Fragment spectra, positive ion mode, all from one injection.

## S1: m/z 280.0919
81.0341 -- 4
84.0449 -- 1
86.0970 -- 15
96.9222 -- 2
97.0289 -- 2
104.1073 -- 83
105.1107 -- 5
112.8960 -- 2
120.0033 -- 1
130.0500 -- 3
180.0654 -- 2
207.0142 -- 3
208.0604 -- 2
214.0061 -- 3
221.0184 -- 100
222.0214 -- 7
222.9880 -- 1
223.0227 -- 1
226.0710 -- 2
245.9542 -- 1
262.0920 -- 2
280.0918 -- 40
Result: C8H20NO6P, seen as [M+Na]+; assigned to Glycero-3-phosphocholine, C[N+](C)(C)CCOP(=O)([O-])OCC(O)CO. Estimated probability 0.96. tR 0.2 min.
Chance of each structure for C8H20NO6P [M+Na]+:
Glycero-3-phosphocholine, C[N+](C)(C)CCOP(=O)([O-])OCC(O)CO (96%)
not listed (4%)
Assigned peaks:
280.0918: C8H20NNaO6P+ precursor
221.0184: C5H11NaO6P+ (piece *CCOP(=O)([O-])OCC(O)CO)
104.1073: C5H14NO+ choline
86.0970: C5H12N+
81.0341: C5H5O+

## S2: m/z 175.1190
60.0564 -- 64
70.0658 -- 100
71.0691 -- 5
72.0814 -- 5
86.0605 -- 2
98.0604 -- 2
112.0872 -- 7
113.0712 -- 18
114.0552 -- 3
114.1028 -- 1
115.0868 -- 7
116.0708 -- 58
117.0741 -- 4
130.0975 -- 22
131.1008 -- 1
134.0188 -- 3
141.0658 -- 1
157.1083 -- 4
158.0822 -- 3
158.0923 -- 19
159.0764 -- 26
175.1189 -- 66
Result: [M+H]+ of Arginine (C6H14N4O2); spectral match. N=C(N)NCCCC(N)C(=O)O No standard was run, so an isomer is possible. tR 0.2 min.
Assigned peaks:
175.1189: C6H15N4O2+ precursor
158.0923: C6H12N3O2+ (loss of NH3)
157.1083: C6H13N4O+ (loss of H2O)
130.0975: C5H12N3O+ (loss of CH3NO)
116.0708: C5H10NO2+ (piece *CCCC(N)C(=O)O)
115.0868: C5H11N2O+ (loss of CH4N2O)
114.1028: C5H12N3+ (loss of CH3NO2)
113.0712: C5H9N2O+ (loss of CH6N2O)
112.0872: C5H10N3+ (loss of CH5NO2)
98.0604: C5H8NO+ (loss of CH7N3O)
72.0814: C4H10N+
70.0658: C4H8N+

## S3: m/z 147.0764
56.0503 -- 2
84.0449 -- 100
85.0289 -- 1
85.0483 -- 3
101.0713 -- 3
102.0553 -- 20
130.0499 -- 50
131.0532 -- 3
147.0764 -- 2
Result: Putatively Glutamine (C5H10N2O3, [M+H]+): NC(CCC(N)=O)C(=O)O. tR 0.2 min.
Assigned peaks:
147.0764: C5H11N2O3+ precursor
130.0499: C5H8NO3+ (loss of NH3)
102.0553: C4H8NO2+ (loss of CH3NO)
101.0713: C4H9N2O+ (loss of CH2O2)
85.0289: C4H5O2+ (loss of CH6N2O)
84.0449: C4H6NO+ (loss of CH5NO2)
56.0503: C3H6N+ (loss of C2H5NO3)

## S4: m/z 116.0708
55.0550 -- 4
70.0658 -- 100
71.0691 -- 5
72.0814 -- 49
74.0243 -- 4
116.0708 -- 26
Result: Composition C5H10NO2+; not identified further. Possibly formed in the source. Estimated probability 1.00. tR 0.3 min.
Assigned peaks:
116.0708: C5H10NO2+ precursor
72.0814: C4H10N+ (loss of CO2)
70.0658: C4H8N+ (loss of CH2O2)

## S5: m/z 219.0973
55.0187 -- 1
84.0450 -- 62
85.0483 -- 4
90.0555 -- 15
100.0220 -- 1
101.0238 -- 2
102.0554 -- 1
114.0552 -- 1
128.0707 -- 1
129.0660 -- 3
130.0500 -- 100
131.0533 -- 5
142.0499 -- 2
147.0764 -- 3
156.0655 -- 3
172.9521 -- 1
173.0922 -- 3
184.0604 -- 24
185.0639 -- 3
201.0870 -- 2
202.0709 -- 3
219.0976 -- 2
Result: Likely formula C8H14N2O5 ([M+H]+, ion C8H15N2O5+). Class: Carboxylic acids and derivatives. Estimated probability 0.97. tR 0.3 min.
Chance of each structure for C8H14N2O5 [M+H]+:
N-lactoylglutamine, CC(O)C(=O)NC(CCC(N)=O)C(=O)O (49%)
not listed (51%)
Assigned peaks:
219.0976: C8H15N2O5+ precursor
184.0604: C8H10NO4+ (loss of H2O + NH3)
130.0500: C5H8NO3+ (loss of C3H7NO2)
90.0555: C3H8NO2+
84.0450: C4H6NO+

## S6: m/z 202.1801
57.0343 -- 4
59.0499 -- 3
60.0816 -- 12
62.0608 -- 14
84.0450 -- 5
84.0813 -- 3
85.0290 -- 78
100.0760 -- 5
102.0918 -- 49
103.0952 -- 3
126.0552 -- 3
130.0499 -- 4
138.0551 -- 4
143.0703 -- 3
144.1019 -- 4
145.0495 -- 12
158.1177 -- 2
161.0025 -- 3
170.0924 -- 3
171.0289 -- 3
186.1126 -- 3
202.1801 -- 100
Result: Composition C11H24NO2+; not identified further. Estimated probability 0.92. tR 0.3 min.
Assigned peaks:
202.1801: C11H24NO2+ precursor
144.1019: C7H14NO2+ (loss of C4H10)
102.0918: C5H12NO+
100.0760: C5H10NO+
85.0290: C4H5O2+
84.0450: C4H6NO+
62.0608: C2H8NO+
60.0816: C3H10N+
59.0499: C3H7O+
57.0343: C3H5O+

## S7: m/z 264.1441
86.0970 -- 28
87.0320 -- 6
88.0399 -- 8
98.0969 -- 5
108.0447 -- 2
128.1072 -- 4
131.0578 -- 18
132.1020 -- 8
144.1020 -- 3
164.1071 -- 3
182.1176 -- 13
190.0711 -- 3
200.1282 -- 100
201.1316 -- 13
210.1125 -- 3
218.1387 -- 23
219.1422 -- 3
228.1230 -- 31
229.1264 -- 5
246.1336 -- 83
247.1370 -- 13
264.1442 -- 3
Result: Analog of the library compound (CC(C)CC(NC(C=O)C(O)C(O)C(O)CO)C(=O)O); mass difference -30.0106, -CH2O. Ion C11H22NO6+, neutral C11H21NO6. The scaffold is a hypothesis. tR 0.4 min.
Assigned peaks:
264.1442: C11H22NO6+ precursor
246.1336: C11H20NO5+ (loss of H2O)
228.1230: C11H18NO4+ (loss of 2 H2O)
218.1387: C10H20NO4+ (loss of CH2O2)
210.1125: C11H16NO3+ (loss of 3 H2O)
200.1282: C10H18NO3+ (loss of CH2O2 + H2O)
190.0711: C7H12NO5+ (loss of C4H10O)
182.1176: C10H16NO2+ (loss of CH6O4)
164.1071: C10H14NO+
144.1020: C7H14NO2+
132.1020: C6H14NO2+
128.1072: C7H14NO+
98.0969: C6H12N+
88.0399: C3H6NO2+
86.0970: C5H12N+

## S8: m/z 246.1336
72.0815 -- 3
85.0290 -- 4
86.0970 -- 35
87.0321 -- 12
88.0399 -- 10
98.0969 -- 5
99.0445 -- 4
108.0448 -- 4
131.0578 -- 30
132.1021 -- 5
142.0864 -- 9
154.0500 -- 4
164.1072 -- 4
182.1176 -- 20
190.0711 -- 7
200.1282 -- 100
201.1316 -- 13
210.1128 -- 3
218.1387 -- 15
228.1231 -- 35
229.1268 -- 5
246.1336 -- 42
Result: Composition C11H20NO5+; not identified further. Estimated probability 1.00. tR 0.4 min.
Assigned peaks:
246.1336: C11H20NO5+ precursor
228.1231: C11H18NO4+ (loss of H2O)
218.1387: C10H20NO4+ (loss of CO)
200.1282: C10H18NO3+ (loss of CH2O2)
190.0711: C7H12NO5+ (loss of C4H8)
182.1176: C10H16NO2+ (loss of CH2O2 + H2O)
142.0864: C7H12NO2+
132.1021: C6H14NO2+
98.0969: C6H12N+
88.0399: C3H6NO2+
86.0970: C5H12N+
85.0290: C4H5O2+

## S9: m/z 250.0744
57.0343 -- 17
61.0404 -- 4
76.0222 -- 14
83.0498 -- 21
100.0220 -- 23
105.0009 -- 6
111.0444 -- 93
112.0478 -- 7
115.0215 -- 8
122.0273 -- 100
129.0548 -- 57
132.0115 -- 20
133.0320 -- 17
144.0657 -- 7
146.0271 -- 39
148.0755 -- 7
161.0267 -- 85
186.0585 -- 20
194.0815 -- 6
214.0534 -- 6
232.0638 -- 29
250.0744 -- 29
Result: Likely formula C9H15NO5S ([M+H]+, ion C9H16NO5S+). Class: Carboxylic acids and derivatives. Estimated probability 0.96. tR 0.4 min.
Chance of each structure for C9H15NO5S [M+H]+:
CCC(=O)CC(SCC(N)C(=O)O)C(=O)O (in silico) (12%)
not listed (88%)
Assigned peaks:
250.0744: C9H16NO5S+ precursor
232.0638: C9H14NO4S+ (loss of H2O)
214.0534: C9H12NO3S+ (loss of 2 H2O)
186.0585: C8H12NO2S+ (loss of CH2O2 + H2O)
161.0267: C6H9O3S+ (loss of C3H7NO2)
148.0755: C9H10NO+
146.0271: C5H8NO2S+
144.0657: C6H10NO3+
133.0320: C5H9O2S+
132.0115: C4H6NO2S+
129.0548: C6H9O3+
122.0273: C3H8NO2S+
115.0215: C5H7OS+
111.0444: C6H7O2+
105.0009: C3H5O2S+
100.0220: C4H6NS+
83.0498: C5H7O+
76.0222: C2H6NS+
57.0343: C3H5O+

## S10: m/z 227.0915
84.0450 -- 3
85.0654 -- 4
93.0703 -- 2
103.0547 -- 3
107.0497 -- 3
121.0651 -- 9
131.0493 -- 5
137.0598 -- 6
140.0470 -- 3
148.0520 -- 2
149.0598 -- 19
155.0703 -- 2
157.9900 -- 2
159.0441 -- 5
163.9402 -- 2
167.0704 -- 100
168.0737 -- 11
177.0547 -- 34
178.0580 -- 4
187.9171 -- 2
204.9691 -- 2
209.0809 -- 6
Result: Likely formula C11H14O5 ([M+H]+, ion C11H15O5+). Estimated probability 0.97. tR 0.4 min.
Assigned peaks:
209.0809: C11H13O4+ (loss of H2O)
177.0547: C10H9O3+ (loss of CH6O2)
167.0704: C9H11O3+ (loss of C2H4O2)
159.0441: C10H7O2+ (loss of CH8O3)
149.0598: C9H9O2+ (loss of C2H6O3)
137.0598: C8H9O2+ (loss of C3H6O3)
131.0493: C9H7O+ (loss of C2H8O4)
121.0651: C8H9O+

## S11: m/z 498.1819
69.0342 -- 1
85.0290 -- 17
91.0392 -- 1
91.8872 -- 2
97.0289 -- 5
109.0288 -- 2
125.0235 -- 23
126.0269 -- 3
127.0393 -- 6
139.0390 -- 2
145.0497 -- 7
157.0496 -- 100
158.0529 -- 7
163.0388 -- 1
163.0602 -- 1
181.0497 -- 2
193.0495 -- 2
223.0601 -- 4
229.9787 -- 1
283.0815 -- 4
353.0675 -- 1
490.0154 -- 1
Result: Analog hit: Orcinol gentiobioside | Cc1cc(O)cc(OC2OC(COC3OC(CO)C(O)C(O)C3O)C(O)C(O)C2O)c1 | [M+NH4]+ | delta +31.9898 | +O2. Ion C19H32NO14+, neutral C19H28O14. Treat the relationship as a lead only. tR 0.4 min.
Assigned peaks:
223.0601: C11H11O5+
181.0497: C9H9O4+
163.0602: C6H11O5+
157.0496: C7H9O4+
145.0497: C6H9O4+
139.0390: C7H7O3+
127.0393: C6H7O3+
109.0288: C6H5O2+
97.0289: C5H5O2+
85.0290: C4H5O2+
69.0342: C4H5O+

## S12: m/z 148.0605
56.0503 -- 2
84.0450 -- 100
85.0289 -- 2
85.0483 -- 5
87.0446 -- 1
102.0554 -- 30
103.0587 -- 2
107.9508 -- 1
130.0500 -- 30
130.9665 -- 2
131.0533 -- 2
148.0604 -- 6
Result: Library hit: glutamic acid; C5H9NO4; [M+H]+; NC(CCC(=O)O)C(=O)O. tR 0.5 min.
Assigned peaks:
148.0604: C5H10NO4+ precursor
130.0500: C5H8NO3+ (loss of H2O)
102.0554: C4H8NO2+ (loss of CH2O2)
85.0289: C4H5O2+ (loss of CH5NO2)
84.0450: C4H6NO+ (loss of CH2O2 + H2O)
56.0503: C3H6N+ (loss of C2H4O4)

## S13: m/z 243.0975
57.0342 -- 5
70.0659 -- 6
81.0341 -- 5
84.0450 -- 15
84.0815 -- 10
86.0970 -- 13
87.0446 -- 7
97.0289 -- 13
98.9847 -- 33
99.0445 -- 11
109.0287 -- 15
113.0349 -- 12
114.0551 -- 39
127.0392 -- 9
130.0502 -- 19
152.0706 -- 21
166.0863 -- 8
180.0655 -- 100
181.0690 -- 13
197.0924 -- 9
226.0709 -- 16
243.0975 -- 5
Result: Likely formula C10H14N2O5 ([M+H]+, ion C10H15N2O5+). Class: Carboxylic acids and derivatives. Estimated probability 0.92. tR 0.5 min.
Chance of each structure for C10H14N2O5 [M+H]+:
C#CCC(NC(=O)CCC(N)C(=O)O)C(=O)O (30%)
not listed (70%)
Assigned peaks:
243.0975: C10H15N2O5+ precursor
226.0709: C10H12NO5+ (loss of NH3)
197.0924: C9H13N2O3+ (loss of CH2O2)
180.0655: C9H10NO3+ (loss of CH5NO2)
166.0863: C9H12NO2+ (loss of CH3NO3)
152.0706: C8H10NO2+ (loss of C2H5NO3)
130.0502: C5H8NO3+
127.0392: C6H7O3+
114.0551: C5H8NO2+
113.0349: C4H5N2O2+
109.0287: C6H5O2+
99.0445: C5H7O2+
97.0289: C5H5O2+
87.0446: C4H7O2+
86.0970: C5H12N+
84.0815: C5H10N+
84.0450: C4H6NO+
81.0341: C5H5O+
70.0659: C4H8N+
57.0342: C3H5O+

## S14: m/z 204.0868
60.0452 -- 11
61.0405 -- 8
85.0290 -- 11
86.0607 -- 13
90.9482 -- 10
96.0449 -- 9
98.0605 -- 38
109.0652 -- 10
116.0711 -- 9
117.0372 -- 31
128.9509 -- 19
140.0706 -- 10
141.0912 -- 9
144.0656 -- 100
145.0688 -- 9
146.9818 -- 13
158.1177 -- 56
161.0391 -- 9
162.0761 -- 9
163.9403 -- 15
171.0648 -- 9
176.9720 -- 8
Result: Likely formula C8H13NO5 ([M+H]+, ion C8H14NO5+). Class: Carboxylic acids and derivatives. Estimated probability 0.93. tR 0.5 min.
Chance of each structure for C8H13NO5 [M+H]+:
N2-Acetyl-aminoadipate, CC(=O)NC(CCCC(=O)O)C(=O)O (31%)
not listed (69%)
Assigned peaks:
162.0761: C6H12NO4+ (loss of C2H2O)
144.0656: C6H10NO3+ (loss of C2H4O2)
140.0706: C7H10NO2+ (loss of CH2O2 + H2O)
116.0711: C5H10NO2+ (loss of C3H4O3)
109.0652: C7H9O+ (loss of CH5NO4)
98.0605: C5H8NO+
96.0449: C5H6NO+
86.0607: C4H8NO+
85.0290: C4H5O2+
60.0452: C2H6NO+

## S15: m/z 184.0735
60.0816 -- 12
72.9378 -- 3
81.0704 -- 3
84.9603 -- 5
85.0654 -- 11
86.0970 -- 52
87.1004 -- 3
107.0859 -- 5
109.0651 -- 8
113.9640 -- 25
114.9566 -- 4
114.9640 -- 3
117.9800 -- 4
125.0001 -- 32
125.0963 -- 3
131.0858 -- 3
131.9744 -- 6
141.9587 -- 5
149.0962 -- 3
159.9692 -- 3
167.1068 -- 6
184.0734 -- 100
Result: Composition C5H15NO4P+; not identified further. Estimated probability 1.00. tR 0.5 min.
Assigned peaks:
184.0734: C5H15NO4P+ precursor
125.0001: C2H6O4P+ (loss of C3H9N)
86.0970: C5H12N+ (loss of H3PO4)
85.0654: C5H9O+ (loss of H6NO3P)
60.0816: C3H10N+

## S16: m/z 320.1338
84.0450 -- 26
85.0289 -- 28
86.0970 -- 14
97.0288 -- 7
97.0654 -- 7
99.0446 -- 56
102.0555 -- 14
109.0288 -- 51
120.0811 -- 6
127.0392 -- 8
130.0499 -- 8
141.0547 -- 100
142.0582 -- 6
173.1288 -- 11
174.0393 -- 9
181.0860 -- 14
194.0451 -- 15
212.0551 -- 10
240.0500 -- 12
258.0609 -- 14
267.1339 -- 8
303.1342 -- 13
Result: Composition C13H22NO8+; not identified further. Class: Organooxygen compounds. Estimated probability 1.00. tR 0.5 min.
Assigned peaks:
258.0609: C10H12NO7+ (loss of C3H10O)
240.0500: C10H10NO6+ (loss of C3H12O2)
181.0860: C10H13O3+
174.0393: C6H8NO5+
141.0547: C7H9O3+
127.0392: C6H7O3+
109.0288: C6H5O2+
99.0446: C5H7O2+
97.0654: C6H9O+
97.0288: C5H5O2+
85.0289: C4H5O2+

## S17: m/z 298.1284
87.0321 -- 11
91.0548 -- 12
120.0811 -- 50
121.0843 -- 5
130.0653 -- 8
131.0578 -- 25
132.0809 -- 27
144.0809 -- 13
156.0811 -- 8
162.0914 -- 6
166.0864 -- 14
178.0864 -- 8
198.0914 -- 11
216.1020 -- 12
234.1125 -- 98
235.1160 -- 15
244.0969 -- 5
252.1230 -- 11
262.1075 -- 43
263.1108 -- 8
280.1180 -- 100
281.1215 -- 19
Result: Level 3: related to the [M+H]+ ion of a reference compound, O=CC(NC(Cc1ccccc1)C(=O)O)C(O)C(O)C(O)CO, with -CH2O (-30.0106 Da). Ion C14H20NO6+, neutral C14H19NO6. The formula is firmer than the structure. tR 0.5 min.
Assigned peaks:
280.1180: C14H18NO5+ (loss of H2O)
262.1075: C14H16NO4+ (loss of 2 H2O)
252.1230: C13H18NO4+ (loss of CH2O2)
244.0969: C14H14NO3+ (loss of 3 H2O)
234.1125: C13H16NO3+ (loss of CH2O2 + H2O)
216.1020: C13H14NO2+ (loss of CH6O4)
198.0914: C13H12NO+
178.0864: C10H12NO2+
166.0864: C9H12NO2+
162.0914: C10H12NO+
156.0811: C11H10N+
144.0809: C10H10N+
132.0809: C9H10N+
130.0653: C9H8N+
120.0811: C8H10N+
91.0548: C7H7+

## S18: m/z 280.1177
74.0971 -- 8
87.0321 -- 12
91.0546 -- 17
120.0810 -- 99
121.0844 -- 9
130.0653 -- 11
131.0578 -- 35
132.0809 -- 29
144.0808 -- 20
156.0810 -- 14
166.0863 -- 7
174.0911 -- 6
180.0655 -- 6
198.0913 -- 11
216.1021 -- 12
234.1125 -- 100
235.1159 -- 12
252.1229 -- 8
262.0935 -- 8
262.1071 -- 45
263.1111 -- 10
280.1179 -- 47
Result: Composition C14H18NO5+; not identified further. Class: Carboxylic acids and derivatives. Estimated probability 0.99. Co-elutes with S17, which gives this ion as a fragment: possibly formed in the source. tR 0.5 min.
Assigned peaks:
280.1179: C14H18NO5+ precursor
262.1071: C14H16NO4+ (loss of H2O)
252.1229: C13H18NO4+ (loss of CO)
234.1125: C13H16NO3+ (loss of CH2O2)
216.1021: C13H14NO2+ (loss of CH2O2 + H2O)
198.0913: C13H12NO+ (loss of CH6O4)
180.0655: C9H10NO3+
174.0911: C11H12NO+
166.0863: C9H12NO2+
156.0810: C11H10N+
144.0808: C10H10N+
132.0809: C9H10N+
130.0653: C9H8N+
120.0810: C8H10N+
91.0546: C7H7+
74.0971: C4H12N+

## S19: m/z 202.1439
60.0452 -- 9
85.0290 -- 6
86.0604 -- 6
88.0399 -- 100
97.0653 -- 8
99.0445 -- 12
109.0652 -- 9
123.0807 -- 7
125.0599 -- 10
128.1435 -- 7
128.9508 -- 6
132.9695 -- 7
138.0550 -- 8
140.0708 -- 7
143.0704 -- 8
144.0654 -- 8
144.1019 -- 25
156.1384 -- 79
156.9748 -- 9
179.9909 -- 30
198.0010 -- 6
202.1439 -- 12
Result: Likely formula C10H19NO3 ([M+H]+, ion C10H20NO3+). Estimated probability 0.96. tR 0.6 min.
Assigned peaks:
202.1439: C10H20NO3+ precursor
156.1384: C9H18NO+ (loss of CH2O2)
144.1019: C7H14NO2+ (loss of C3H6O)
144.0654: C6H10NO3+ (loss of C4H10)
143.0704: C7H11O3+ (loss of C3H9N)
140.0708: C7H10NO2+ (loss of C3H10O)
128.1435: C8H18N+ (loss of C2H2O3)
125.0599: C7H9O2+ (loss of C3H11NO)
123.0807: C8H11O+ (loss of C2H9NO2)
109.0652: C7H9O+ (loss of C3H11NO2)
99.0445: C5H7O2+
97.0653: C6H9O+
88.0399: C3H6NO2+
86.0604: C4H8NO+
85.0290: C4H5O2+
60.0452: C2H6NO+

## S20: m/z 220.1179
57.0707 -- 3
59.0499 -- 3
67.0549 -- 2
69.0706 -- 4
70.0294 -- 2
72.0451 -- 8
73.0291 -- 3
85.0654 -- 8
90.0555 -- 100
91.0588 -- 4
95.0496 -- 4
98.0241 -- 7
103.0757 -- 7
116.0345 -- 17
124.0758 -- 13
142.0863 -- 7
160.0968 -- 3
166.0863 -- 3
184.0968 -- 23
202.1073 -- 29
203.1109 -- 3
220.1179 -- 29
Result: [M+H]+ of pantothenic acid (C9H17NO5); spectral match. CC(C)(CO)C(O)C(=O)NCCC(=O)O Stereochemistry is not determined. tR 0.6 min.
Assigned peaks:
220.1179: C9H18NO5+ precursor
202.1073: C9H16NO4+ (loss of H2O)
184.0968: C9H14NO3+ (loss of 2 H2O)
166.0863: C9H12NO2+ (loss of 3 H2O)
160.0968: C7H14NO3+ (piece *CNC(=O)C(O)C(C)(C)CO)
142.0863: C7H12NO2+ (loss of C2H6O3)
124.0758: C7H10NO+ (loss of C2H8O4)
116.0345: C4H6NO3+ (piece *C(=O)NCCC(=O)O)
103.0757: C5H11O2+ (piece *C(O)C(C)(C)CO)
98.0241: C4H4NO2+
95.0496: C6H7O+
90.0555: C3H8NO2+
85.0654: C5H9O+
73.0291: C3H5O2+
72.0451: C3H6NO+
70.0294: C3H4NO+
69.0706: C5H9+
67.0549: C5H7+
59.0499: C3H7O+
57.0707: C4H9+

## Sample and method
Species: Homo sapiens
Mass spectrometer: Q Exactive
Study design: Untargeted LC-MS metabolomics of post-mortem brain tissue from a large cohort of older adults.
This injection: material: brain tissue
Study: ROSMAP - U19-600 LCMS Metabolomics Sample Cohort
Tags: brain
Repository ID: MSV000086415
